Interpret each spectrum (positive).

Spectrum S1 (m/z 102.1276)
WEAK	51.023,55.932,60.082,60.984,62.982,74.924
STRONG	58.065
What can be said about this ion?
C6H16N+; most likely C6H15N as [M+H]+. No structure assigned. Class: Organonitrogen compounds. RT = 3 s.
Peaks:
58.065: C3H8N+ (loss of C3H8)
Structure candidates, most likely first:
Triethylamine, CCN(CC)CC as [M+H]+, p=0.39
trimethyl(propyl)azanium, CCC[N+](C)(C)C as [M]+, p=0.04
none of these, p=0.57

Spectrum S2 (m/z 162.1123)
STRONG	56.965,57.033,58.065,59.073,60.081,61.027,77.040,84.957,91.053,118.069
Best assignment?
The ion is C7H16NO3+. RT = 8 s.
Peaks:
57.033: C3H5O+
58.065: C3H8N+
60.081: C3H10N+
77.040: C6H5+ (loss of CH11NO3)
91.053: C7H7+ (loss of H9NO3)

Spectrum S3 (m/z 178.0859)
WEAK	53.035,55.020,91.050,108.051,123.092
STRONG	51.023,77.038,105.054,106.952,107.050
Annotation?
The ion is C10H12NO2+. RT = 15 s.
Peaks:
51.023: C4H3+
77.038: C6H5+
107.050: C7H7O+ (loss of C3H5NO)

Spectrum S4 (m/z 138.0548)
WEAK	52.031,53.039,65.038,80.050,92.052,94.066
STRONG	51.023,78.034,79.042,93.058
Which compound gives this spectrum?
The ion is C7H8NO2+. Class: Pyridines and derivatives. RT = 17 s.
Peaks:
51.023: C4H3+ (loss of C3H5NO2)
53.039: C4H5+ (loss of C3H3NO2)
65.038: C5H5+ (loss of C2H3NO2)
78.034: C5H4N+ (loss of C2H4O2)
80.050: C5H6N+ (loss of C2H2O2)
94.066: C6H8N+ (loss of CO2)

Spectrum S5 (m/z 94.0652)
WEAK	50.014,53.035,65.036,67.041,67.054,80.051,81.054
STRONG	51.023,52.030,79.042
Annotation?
The ion is C6H8N+. Class: Pyridines and derivatives. May be an in-source fragment. RT = 17 s.
Peaks:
51.023: C4H3+ (loss of C2H5N)
67.054: C5H7+ (loss of HCN)
80.051: C5H6N+ (loss of CH2)

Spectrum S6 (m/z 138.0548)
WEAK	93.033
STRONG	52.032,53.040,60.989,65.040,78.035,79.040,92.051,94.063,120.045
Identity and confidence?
The ion is C7H8NO2+. RT = 59 s.
Peaks:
53.040: C4H5+ (loss of C3H3NO2)
65.040: C5H5+ (loss of C2H3NO2)
92.051: C6H6N+ (loss of CH2O2)
93.033: C6H5O+ (loss of CH3NO)
94.063: C6H8N+ (loss of CO2)
120.045: C7H6NO+ (loss of H2O)

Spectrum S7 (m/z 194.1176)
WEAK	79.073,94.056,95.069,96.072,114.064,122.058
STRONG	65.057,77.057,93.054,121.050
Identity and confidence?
No confident match or formula. RT = 77 s

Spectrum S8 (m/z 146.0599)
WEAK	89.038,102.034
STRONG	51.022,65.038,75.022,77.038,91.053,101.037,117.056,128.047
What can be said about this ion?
The ion is C9H8NO+. Class: Quinolines and derivatives. RT = 145 s.
Peaks:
51.022: C4H3+ (loss of C5H5NO)
65.038: C5H5+ (loss of C4H3NO)
77.038: C6H5+ (loss of C3H3NO)
89.038: C7H5+ (loss of C2H3NO)
91.053: C7H7+ (loss of C2HNO)
102.034: C7H4N+ (loss of C2H4O)

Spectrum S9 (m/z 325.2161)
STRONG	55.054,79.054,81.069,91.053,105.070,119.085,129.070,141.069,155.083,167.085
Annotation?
The ion is C22H29O2+. RT = 171 s.
Peaks:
55.054: C4H7+
79.054: C6H7+
81.069: C6H9+
91.053: C7H7+
105.070: C8H9+
119.085: C9H11+
129.070: C10H9+
141.069: C11H9+
167.085: C13H11+

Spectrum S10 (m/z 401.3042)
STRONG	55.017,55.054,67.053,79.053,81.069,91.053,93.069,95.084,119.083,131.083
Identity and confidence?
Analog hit: Ergosterol peroxide | CC(C)C(C)C=CC(C)C1CCC2C1(C)CCC1C23C=CC2(CC(O)CCC12C)OO3 | [M+H]+ | delta -28.0313 | -C2H4. (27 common, 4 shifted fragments) So [M+H]+ of C26H40O3. The link is tentative. RT = 189 s.
Peaks:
55.017: C3H3O+
55.054: C4H7+
67.053: C5H7+
79.053: C6H7+
81.069: C6H9+
91.053: C7H7+
93.069: C7H9+

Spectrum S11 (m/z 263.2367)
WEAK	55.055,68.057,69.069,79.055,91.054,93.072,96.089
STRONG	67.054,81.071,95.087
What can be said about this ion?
The ion is C18H31O+. Class: Fatty Acyls. RT = 192 s.
Peaks:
55.055: C4H7+
67.054: C5H7+
69.069: C5H9+
79.055: C6H7+
81.071: C6H9+
91.054: C7H7+
95.087: C7H11+

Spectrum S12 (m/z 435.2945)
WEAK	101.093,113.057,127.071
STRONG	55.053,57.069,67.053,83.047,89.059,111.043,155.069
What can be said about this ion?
C22H43O8+; most likely C22H42O8 as [M+H]+. No structure assigned. RT = 197 s.
Peaks:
55.053: C4H7+
57.069: C4H9+
67.053: C5H7+
89.059: C4H9O2+
111.043: C6H7O2+
155.069: C8H11O3+
Structure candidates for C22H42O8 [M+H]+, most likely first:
Bis[2-(2-butoxyethoxy)ethyl] hexandioate, CCCCOCCOCCOC(=O)CCCCC(=O)OCCOCCOCCCC, p=0.17
none of these, p=0.83

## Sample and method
Organism listed for the study: Marine sponges, algae and tunicates
Study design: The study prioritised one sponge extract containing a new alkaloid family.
Method: UPLC-QTOF MS/MS, Agilent 6545
Extract: n-BuOH partition of EtOH extract
Material: marine sponge n-BuOH extract
Data set: Marine Specimens Lab
Accession: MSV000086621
